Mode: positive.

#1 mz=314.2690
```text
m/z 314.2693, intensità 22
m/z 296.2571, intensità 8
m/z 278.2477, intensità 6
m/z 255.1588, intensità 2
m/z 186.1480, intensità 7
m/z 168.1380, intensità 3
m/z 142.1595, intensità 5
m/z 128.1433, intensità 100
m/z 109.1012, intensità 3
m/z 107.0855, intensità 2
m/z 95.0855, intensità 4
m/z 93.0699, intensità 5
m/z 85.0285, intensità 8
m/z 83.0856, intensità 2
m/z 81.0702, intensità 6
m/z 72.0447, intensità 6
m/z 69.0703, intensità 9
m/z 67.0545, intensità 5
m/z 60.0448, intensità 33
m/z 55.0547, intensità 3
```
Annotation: The ion is C18H36NO3+. Observed at 276 s.
Fragment ions: m/z 60.0448 C2H6NO+; m/z 67.0545 C5H7+; m/z 69.0703 C5H9+; m/z 72.0447 C3H6NO+; m/z 81.0702 C6H9+; m/z 85.0285 C4H5O2+; m/z 93.0699 C7H9+; m/z 95.0855 C7H11+; m/z 128.1433 C8H18N+; m/z 142.1595 C9H20N+; m/z 186.1480 C10H20NO2+; m/z 278.2477 C18H32NO+ (2 H2O lost); m/z 314.2693 C18H36NO3+ (precursor)

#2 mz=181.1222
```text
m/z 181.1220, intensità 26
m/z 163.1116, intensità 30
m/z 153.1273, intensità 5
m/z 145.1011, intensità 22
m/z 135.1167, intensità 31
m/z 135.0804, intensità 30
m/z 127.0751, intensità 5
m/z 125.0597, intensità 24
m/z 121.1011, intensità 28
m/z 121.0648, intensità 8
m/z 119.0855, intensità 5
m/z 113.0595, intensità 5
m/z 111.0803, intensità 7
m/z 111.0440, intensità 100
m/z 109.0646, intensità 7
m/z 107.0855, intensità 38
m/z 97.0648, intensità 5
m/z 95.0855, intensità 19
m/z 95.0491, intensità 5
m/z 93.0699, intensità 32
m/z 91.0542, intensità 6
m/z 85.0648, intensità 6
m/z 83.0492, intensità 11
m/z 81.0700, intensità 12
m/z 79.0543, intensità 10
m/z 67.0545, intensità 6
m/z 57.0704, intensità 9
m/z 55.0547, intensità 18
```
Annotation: The ion is C11H17O2+. Observed at 276 s.
Fragment ions: m/z 55.0547 C4H7+; m/z 57.0704 C4H9+; m/z 67.0545 C5H7+; m/z 79.0543 C6H7+; m/z 81.0700 C6H9+; m/z 83.0492 C5H7O+ (C6H10O lost); m/z 85.0648 C5H9O+ (C6H8O lost); m/z 91.0542 C7H7+ (C4H10O2 lost); m/z 93.0699 C7H9+ (C4H8O2 lost); m/z 95.0491 C6H7O+ (C5H10O lost); m/z 95.0855 C7H11+ (C4H6O2 lost); m/z 97.0648 C6H9O+ (C5H8O lost); m/z 107.0855 C8H11+ (C3H6O2 lost); m/z 109.0646 C7H9O+ (C4H8O lost); m/z 111.0440 C6H7O2+ (C5H10 lost); m/z 111.0803 C7H11O+ (C4H6O lost); m/z 113.0595 C6H9O2+ (C5H8 lost); m/z 119.0855 C9H11+ (C2H6O2 lost); m/z 121.0648 C8H9O+ (C3H8O lost); m/z 125.0597 C7H9O2+ (C4H8 lost); m/z 127.0751 C7H11O2+ (C4H6 lost); m/z 135.0804 C9H11O+ (C2H6O lost); m/z 135.1167 C10H15+ (CH2O2 lost); m/z 145.1011 C11H13+ (2 H2O lost); m/z 153.1273 C10H17O+ (CO lost); m/z 163.1116 C11H15O+ (H2O lost); m/z 181.1220 C11H17O2+ (precursor)

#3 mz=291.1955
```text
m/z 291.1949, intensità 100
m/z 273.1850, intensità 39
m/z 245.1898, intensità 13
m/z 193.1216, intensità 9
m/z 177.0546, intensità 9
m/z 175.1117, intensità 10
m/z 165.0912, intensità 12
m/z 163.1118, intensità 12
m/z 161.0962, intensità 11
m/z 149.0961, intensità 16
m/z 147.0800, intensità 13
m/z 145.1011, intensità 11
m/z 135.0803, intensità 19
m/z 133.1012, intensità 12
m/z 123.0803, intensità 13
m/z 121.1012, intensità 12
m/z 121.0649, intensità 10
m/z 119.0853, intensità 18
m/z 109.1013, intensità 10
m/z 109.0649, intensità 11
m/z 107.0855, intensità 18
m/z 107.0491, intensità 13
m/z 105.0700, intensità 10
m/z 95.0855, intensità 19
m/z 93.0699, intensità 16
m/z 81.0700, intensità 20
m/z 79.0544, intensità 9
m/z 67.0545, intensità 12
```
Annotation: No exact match. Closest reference: FA 18:2;O3 ([M+H-2H2O]+ 293.2111), shifted by -2.0157 (-H2). Ion formula C18H27O3+. The formula is firmer than the structure. Observed at 277 s.
Fragment ions: m/z 67.0545 C5H7+; m/z 79.0544 C6H7+; m/z 81.0700 C6H9+; m/z 93.0699 C7H9+; m/z 95.0855 C7H11+; m/z 105.0700 C8H9+; m/z 107.0491 C7H7O+; m/z 107.0855 C8H11+; m/z 109.0649 C7H9O+; m/z 109.1013 C8H13+; m/z 119.0853 C9H11+; m/z 121.0649 C8H9O+; m/z 123.0803 C8H11O+; m/z 133.1012 C10H13+; m/z 135.0803 C9H11O+; m/z 145.1011 C11H13+; m/z 147.0800 C10H11O+; m/z 149.0961 C10H13O+; m/z 161.0962 C11H13O+; m/z 163.1118 C11H15O+; m/z 245.1898 C17H25O+ (CH2O2 lost); m/z 273.1850 C18H25O2+ (H2O lost); m/z 291.1949 C18H27O3+ (precursor)

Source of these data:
Source given for the study: environmental samples
MS platform: Q Exactive
Preparation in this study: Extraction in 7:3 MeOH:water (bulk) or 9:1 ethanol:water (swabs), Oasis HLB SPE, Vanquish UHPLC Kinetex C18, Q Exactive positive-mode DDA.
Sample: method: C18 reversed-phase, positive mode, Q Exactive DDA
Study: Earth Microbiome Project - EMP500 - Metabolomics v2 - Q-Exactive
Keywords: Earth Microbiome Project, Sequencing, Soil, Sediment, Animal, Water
